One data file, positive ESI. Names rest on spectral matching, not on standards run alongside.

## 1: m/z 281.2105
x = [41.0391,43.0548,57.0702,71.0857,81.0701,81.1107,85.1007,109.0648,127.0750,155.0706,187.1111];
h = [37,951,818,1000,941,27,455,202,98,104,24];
assignment = ["","C3H7+","C4H9+","C5H11+","C6H9+","","C6H13+ (C11H16O3 lost)","C7H9O+ (C10H20O2 lost)","C7H11O2+ (C10H18O lost)","C8H11O3+ (C9H18 lost)",""]
Ion formula C17H29O3+; adduct and structure open. Confidence 0.99. Elutes at 442 s.

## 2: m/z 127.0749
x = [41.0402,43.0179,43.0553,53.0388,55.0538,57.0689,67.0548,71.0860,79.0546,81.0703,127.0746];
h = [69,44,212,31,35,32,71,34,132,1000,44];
assignment = ["","C2H3O+ (C5H8O lost)","C3H7+ (C4H4O2 lost)","","","","C5H7+ (C2H4O2 lost)","","C6H7+ (CH4O2 lost)","C6H9+ (CH2O2 lost)","C7H11O2+ precursor"]
Ion formula C7H11O2+; adduct and structure open. Confidence 1.00. Elutes at 444 s.

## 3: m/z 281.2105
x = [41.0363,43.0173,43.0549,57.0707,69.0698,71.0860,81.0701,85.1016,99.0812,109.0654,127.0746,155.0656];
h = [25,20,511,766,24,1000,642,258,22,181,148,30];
assignment = ["","","C3H7+","C4H9+","","C5H11+","C6H9+","C6H13+ (C11H16O3 lost)","","C7H9O+ (C10H20O2 lost)","C7H11O2+ (C10H18O lost)",""]
Ion formula C17H29O3+; adduct and structure open. Confidence 0.99. Elutes at 445 s.

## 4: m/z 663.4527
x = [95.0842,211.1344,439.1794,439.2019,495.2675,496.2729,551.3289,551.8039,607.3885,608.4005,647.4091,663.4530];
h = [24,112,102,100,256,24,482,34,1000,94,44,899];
assignment = ["","","","C26H32O4P+","C30H40O4P+ (C12H24 lost)","","C34H48O4P+ (C8H16 lost)","","C38H56O4P+ (C4H8 lost)","","","C42H64O4P+ precursor"]
Level 3: C42H63O4P | [M+H]+ | Tris(2,4-di-tert-butylphenyl)phosphate or isomer | CC(C)(C)c1ccc(OP(=O)(Oc2ccc(C(C)(C)C)cc2C(C)(C)C)Oc2ccc(C(C)(C)C)cc2C(C)(C)C)c(C(C)(C)C)c1. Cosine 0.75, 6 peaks. Elutes at 446 s.

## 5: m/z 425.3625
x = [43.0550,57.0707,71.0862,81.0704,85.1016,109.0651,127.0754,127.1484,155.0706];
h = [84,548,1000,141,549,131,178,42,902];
assignment = ["","C4H9+ (piece *CC(C)C)","C5H11+ (piece *CCC(C)C)","C6H9+","C6H13+ (piece *CCCC(C)C)","C7H9O+","C7H11O2+","C9H19+ (piece *CCCCCCC(C)C)","C8H11O3+"]
[M+H]+, C26H48O4, CC(C)CCCCCCOC(=O)C1CCCCC1C(=O)OCCCCCCC(C)C, DINCH [level 2] Regioisomers cannot be ruled out by MS2. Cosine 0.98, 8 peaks. Elutes at 447 s.

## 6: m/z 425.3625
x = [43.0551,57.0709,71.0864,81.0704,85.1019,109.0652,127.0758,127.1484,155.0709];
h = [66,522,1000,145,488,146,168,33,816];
assignment = ["","C4H9+ (piece *CC(C)C)","C5H11+ (piece *CCC(C)C)","C6H9+","C6H13+ (piece *CCCC(C)C)","C7H9O+","C7H11O2+","C9H19+ (piece *CCCCCCC(C)C)","C8H11O3+"]
C26H48O4, seen as [M+H]+. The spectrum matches DINCH, CC(C)CCCCCCOC(=O)C1CCCCC1C(=O)OCCCCCCC(C)C (MSI level 2). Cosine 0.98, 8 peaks. Elutes at 449 s.

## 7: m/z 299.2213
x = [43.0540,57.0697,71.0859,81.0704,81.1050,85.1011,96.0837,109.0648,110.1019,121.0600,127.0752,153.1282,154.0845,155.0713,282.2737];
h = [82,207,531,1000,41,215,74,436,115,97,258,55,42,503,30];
assignment = ["C3H7+","C4H9+","C5H11+","C6H9+","","C6H13+","","C7H9O+ (C10H22O3 lost)","","","C7H11O2+ (C10H20O2 lost)","C10H17O+ (C7H14O3 lost)","","C8H11O3+ (C9H20O lost)",""]
Ion C17H31O4+, likely [M+H]+ of C17H30O4; structure open. Confidence 0.99. Elutes at 454 s.
Possible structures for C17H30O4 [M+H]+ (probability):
2-(7-methyloctoxycarbonyl)cyclohexane-1-carboxylic acid, CC(C)CCCCCCOC(=O)C1CCCCC1C(=O)O (in silico) (0.07)
Mono-isononyl-cyclohexane-1,2-dicarboxylate, CCCCC(C)CCCOC(=O)C1CCCCC1C(=O)O (0.05)
none of these (0.88)

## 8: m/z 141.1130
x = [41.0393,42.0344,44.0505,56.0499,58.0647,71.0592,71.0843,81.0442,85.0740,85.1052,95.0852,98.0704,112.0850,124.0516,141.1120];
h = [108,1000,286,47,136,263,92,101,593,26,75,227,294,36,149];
assignment = ["","C2H4N+ (C4H9N3 lost)","C2H6N+ (C4H7N3 lost)","","C3H8N+ (C3H5N3 lost)","","","","","","","C4H8N3+ (C2H5N lost)","","","C6H13N4+ precursor"]
[M+H]+, C6H12N4, C1N2CN3CN(C2)CN1C3, Methenamine [level 2] A positional isomer or stereoisomer could give the same spectrum. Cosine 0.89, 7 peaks. Elutes at 456 s.

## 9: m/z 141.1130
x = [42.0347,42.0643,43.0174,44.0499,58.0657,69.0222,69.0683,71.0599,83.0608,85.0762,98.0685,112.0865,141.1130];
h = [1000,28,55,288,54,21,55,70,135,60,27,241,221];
assignment = ["C2H4N+ (C4H9N3 lost)","","","C2H6N+ (C4H7N3 lost)","C3H8N+ (C3H5N3 lost)","","","C3H7N2+ (C3H6N2 lost)","C4H7N2+ (C2H6N2 lost)","C4H9N2+ (C2H4N2 lost)","","C5H10N3+ (CH3N lost)","C6H13N4+ precursor"]
Putatively Methenamine (C6H12N4, [M+H]+): C1N2CN3CN1CN(C2)C3 A positional isomer or stereoisomer could give the same spectrum. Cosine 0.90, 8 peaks. Elutes at 458 s.

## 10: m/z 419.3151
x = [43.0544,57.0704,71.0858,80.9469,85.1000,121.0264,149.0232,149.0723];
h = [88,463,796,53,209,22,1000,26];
assignment = ["","C4H9+","C5H11+","","","","C8H5O3+",""]
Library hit: Diisononyl phthalate; C26H42O4; [M+H]+; CC(C)CCCCCCOC(=O)c1ccccc1C(=O)OCCCCCCC(C)C. Alternative with the same formula: Maxacalcitol (C=C1C(=CC=C2CCCC3(C)C2CCC3C(C)OCCC(C)(C)O)CC(O)CC1O). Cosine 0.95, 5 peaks. Elutes at 463 s.

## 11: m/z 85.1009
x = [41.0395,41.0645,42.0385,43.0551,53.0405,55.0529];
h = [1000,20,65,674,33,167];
assignment = ["C3H5+ (C3H8 lost)","","","C3H7+ (C3H6 lost)","",""]
Ion formula C6H13+; adduct and structure open. Confidence 0.92. Elutes at 467 s.

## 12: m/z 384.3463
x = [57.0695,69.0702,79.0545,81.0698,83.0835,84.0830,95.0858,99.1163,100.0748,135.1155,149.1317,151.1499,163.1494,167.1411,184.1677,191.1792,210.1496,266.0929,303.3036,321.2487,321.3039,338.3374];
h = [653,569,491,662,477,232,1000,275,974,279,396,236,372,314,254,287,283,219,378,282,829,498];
assignment = ["C4H9+","C5H9+","C6H7+","C6H9+","","","C7H11+","C7H15+","C5H10NO+","","C11H17+","","C12H19+","","","C14H23+ (C9H23NO3 lost)","C12H20NO2+ (C11H26O lost)","","C22H39+ (CH7NO3 lost)","","",""]
Ion C23H46NO3+, likely [M+H]+ of C23H45NO3; structure open. Confidence 0.95. Elutes at 469 s.
Possible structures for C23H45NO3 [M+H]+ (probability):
23-amino-23-oxotricosanoic acid, NC(=O)CCCCCCCCCCCCCCCCCCCCCC(=O)O (0.19)
none of these (0.81)

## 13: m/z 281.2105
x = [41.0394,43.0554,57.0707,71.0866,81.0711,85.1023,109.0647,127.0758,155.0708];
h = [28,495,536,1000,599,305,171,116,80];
assignment = ["","C3H7+","C4H9+","C5H11+","C6H9+","C6H13+ (C11H16O3 lost)","C7H9O+ (C10H20O2 lost)","C7H11O2+ (C10H18O lost)","C8H11O3+ (C9H18 lost)"]
Ion formula C17H29O3+; adduct and structure open. Confidence 0.99. Elutes at 476 s.

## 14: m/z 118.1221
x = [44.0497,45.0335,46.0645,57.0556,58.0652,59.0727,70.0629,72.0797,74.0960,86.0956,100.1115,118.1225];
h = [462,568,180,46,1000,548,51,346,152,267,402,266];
assignment = ["C2H6N+ (C4H10O lost)","C2H5O+ (C4H11N lost)","C2H8N+ (C4H8O lost)","","C3H8N+ (C3H8O lost)","","","C4H10N+ (C2H6O lost)","C4H12N+ (C2H4O lost)","","C6H14N+ (H2O lost)","C6H16NO+ precursor"]
[M+H]+ of C6H15NO. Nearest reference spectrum N,N-Diethylethanolamine, CCN(CC)CCO; the fit is partial, so an isomer is as likely. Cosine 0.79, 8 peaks. Elutes at 477 s.

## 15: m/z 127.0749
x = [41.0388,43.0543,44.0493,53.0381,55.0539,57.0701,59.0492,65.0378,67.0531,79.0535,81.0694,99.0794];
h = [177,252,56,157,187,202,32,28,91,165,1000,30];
assignment = ["C3H5+ (C4H6O2 lost)","C3H7+ (C4H4O2 lost)","","C4H5+ (C3H6O2 lost)","C4H7+ (C3H4O2 lost)","C4H9+ (C3H2O2 lost)","","","C5H7+ (C2H4O2 lost)","C6H7+ (CH4O2 lost)","C6H9+ (CH2O2 lost)",""]
Ion formula C7H11O2+; adduct and structure open. Confidence 1.00. Elutes at 477 s.

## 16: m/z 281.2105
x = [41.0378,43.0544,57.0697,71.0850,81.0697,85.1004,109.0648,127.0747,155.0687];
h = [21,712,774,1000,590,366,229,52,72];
assignment = ["","C3H7+","C4H9+","C5H11+","C6H9+","C6H13+ (C11H16O3 lost)","C7H9O+ (C10H20O2 lost)","C7H11O2+ (C10H18O lost)",""]
Ion formula C17H29O3+; adduct and structure open. Confidence 0.99. Elutes at 478 s.

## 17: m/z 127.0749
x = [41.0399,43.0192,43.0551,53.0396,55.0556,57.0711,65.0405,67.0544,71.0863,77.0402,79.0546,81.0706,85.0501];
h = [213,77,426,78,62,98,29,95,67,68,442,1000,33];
assignment = ["","","C3H7+ (C4H4O2 lost)","C4H5+ (C3H6O2 lost)","","","","C5H7+ (C2H4O2 lost)","C5H11+ (C2O2 lost)","","C6H7+ (CH4O2 lost)","C6H9+ (CH2O2 lost)",""]
Ion C7H11O2+, likely [M+H]+ of C7H10O2; structure open. Confidence 0.91. Elutes at 479 s.

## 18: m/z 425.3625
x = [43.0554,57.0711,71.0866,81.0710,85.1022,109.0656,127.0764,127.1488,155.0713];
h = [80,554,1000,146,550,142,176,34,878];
assignment = ["","C4H9+ (piece *CC(C)C)","C5H11+ (piece *CCC(C)C)","C6H9+","C6H13+ (piece *CCCC(C)C)","C7H9O+","C7H11O2+","C9H19+ (piece *CCCCCCC(C)C)","C8H11O3+"]
Putatively DINCH (C26H48O4, [M+H]+): CC(C)CCCCCCOC(=O)C1CCCCC1C(=O)OCCCCCCC(C)C A positional isomer or stereoisomer could give the same spectrum. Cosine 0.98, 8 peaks. Elutes at 480 s.

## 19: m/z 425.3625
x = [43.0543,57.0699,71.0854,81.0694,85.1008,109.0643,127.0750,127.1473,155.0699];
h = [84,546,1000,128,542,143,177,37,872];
assignment = ["","C4H9+ (piece *CC(C)C)","C5H11+ (piece *CCC(C)C)","C6H9+","C6H13+ (piece *CCCC(C)C)","C7H9O+","C7H11O2+","C9H19+ (piece *CCCCCCC(C)C)","C8H11O3+"]
Putatively DINCH (C26H48O4, [M+H]+): C(CCCCOC(=O)C1CCCCC1C(=O)OCCCCCCC(C)C)CC(C)C A positional isomer or stereoisomer could give the same spectrum. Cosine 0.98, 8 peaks. Elutes at 482 s.

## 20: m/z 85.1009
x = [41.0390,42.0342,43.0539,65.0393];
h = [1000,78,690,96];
assignment = ["C3H5+ (C3H8 lost)","","C3H7+ (C3H6 lost)",""]
Ion formula C6H13+; adduct and structure open. Confidence 0.92. Elutes at 483 s.

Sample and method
Species: Homo sapiens
MS platform: 6545 Q-TOF LC/MS
Sample metadata: a blank or control run
Dataset: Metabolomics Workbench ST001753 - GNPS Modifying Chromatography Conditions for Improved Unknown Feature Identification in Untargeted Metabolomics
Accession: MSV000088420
